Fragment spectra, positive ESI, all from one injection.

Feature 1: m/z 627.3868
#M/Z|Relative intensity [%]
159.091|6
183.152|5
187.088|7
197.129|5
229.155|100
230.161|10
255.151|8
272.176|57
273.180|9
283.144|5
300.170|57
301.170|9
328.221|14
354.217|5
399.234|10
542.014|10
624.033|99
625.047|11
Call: Ion C33H51N6O6+, likely [M+H]+ of C33H50N6O6; structure open. Likely class: Polypeptides. (p = 0.99). It comes off at 4.4 min.
Peak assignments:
- 399.234 C17H31N6O5+
- 354.217 C21H28N3O2+
- 328.221 C14H28N6O3+•
- 301.170 C21H21N2+
- 300.170 C17H22N3O2+
- 283.144 C17H19N2O2+
- 272.176 C16H22N3O+
- 229.155 C11H21N2O3+
- 197.129 C10H17N2O2+
- 159.091 C10H11N2+

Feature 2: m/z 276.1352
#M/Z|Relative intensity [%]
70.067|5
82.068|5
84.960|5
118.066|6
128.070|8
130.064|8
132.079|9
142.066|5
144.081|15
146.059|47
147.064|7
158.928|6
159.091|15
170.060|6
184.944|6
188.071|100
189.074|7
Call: Ion C14H18N3O3+, likely [M+H]+ of C14H17N3O3; structure open. Likely class: Carboxylic acids and derivatives. (p = 0.99). It comes off at 2.4 min.
Possible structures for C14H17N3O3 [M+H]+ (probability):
- Alanyl-tryptophan, CC(N)C(=O)NC(Cc1c[nH]c2ccccc12)C(=O)O 0.54
- not listed 0.46
Peak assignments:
- 188.071 C11H10NO2+ (loss of C3H8N2O)
- 170.060 C11H8NO+
- 159.091 C10H11N2+
- 146.059 C9H8NO+
- 144.081 C10H10N+
- 142.066 C10H8N+
- 118.066 C8H8N+

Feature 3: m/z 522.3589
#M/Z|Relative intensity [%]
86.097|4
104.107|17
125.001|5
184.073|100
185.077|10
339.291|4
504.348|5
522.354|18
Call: Ion formula C26H53NO7P+; adduct and structure open. Likely class: Glycerophospholipids. (p = 1.00). It comes off at 6.8 min.
Peak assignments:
- 522.354 C26H53NO7P+ precursor
- 184.073 C5H15NO4P+
- 125.001 C2H6O4P+
- 104.107 C5H14NO+
- 86.097 C5H12N+

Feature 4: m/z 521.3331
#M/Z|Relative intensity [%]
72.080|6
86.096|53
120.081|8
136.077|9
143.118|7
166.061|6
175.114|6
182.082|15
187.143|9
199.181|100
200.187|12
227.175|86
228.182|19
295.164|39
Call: Ion C27H45N4O6+, likely [M+H]+ of C27H44N4O6; structure open. Likely class: Polypeptides. (p = 0.99). It comes off at 3.8 min.
Peak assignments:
- 227.175 C12H23N2O2+
- 199.181 C11H23N2O+
- 182.082 C9H12NO3+
- 166.061 C7H8N3O2+
- 143.118 C7H15N2O+
- 120.081 C8H10N+
- 86.096 C5H12N+
- 72.080 C4H10N+

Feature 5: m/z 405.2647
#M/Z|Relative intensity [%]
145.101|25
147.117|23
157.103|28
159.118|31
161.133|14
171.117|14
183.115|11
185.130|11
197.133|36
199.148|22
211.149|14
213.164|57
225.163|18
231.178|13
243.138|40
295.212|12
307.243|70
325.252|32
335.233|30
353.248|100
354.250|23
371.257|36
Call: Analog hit: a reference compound | C#CC(C)OC(=O)CCC(C)C1CCC2C3C(O)CC4CC(O)CCC4(C)C3CC(=O)C12C | [M+H]+ | delta -54.0470 | -C4H6. Likely C24H36O5, observed as [M+H]+. The link is tentative. It comes off at 4.6 min.
Peak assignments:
- 325.252 C23H33O+ (loss of CH4O4)
- 307.243 C23H31+ (loss of CH6O5)
- 243.138 C16H19O2+
- 213.164 C16H21+
- 211.149 C16H19+
- 199.148 C15H19+
- 197.133 C15H17+
- 171.117 C13H15+
- 161.133 C12H17+
- 147.117 C11H15+
- 145.101 C11H13+

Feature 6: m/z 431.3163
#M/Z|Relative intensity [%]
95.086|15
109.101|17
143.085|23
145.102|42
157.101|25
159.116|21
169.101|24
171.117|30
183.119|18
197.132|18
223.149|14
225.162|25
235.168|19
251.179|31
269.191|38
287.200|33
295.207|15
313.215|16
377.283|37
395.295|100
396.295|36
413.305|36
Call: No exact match. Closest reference: 1beta-Hydroxycholic acid, CC(CCC(=O)O)C1CCC2C3C(O)CC4CC(O)CC(O)C4(C)C3CC(O)C12C ([M+H-2H2O]+ 389.2686), shifted by +42.0470 (+C3H6). Ion formula C27H43O4+. The scaffold is a hypothesis. It comes off at 5.9 min.
Peak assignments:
- 413.305 C27H41O3+ (loss of H2O)
- 395.295 C27H39O2+ (loss of 2 H2O)
- 377.283 C27H37O+ (loss of 3 H2O)
- 313.215 C21H29O2+
- 287.200 C19H27O2+
- 269.191 C19H25O+
- 223.149 C17H19+
- 197.132 C15H17+
- 171.117 C13H15+
- 169.101 C13H13+
- 157.101 C12H13+
- 145.102 C11H13+
- 143.085 C11H11+

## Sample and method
Organism or sample type: Acinonyx jubatus
MS platform: maXis
Title: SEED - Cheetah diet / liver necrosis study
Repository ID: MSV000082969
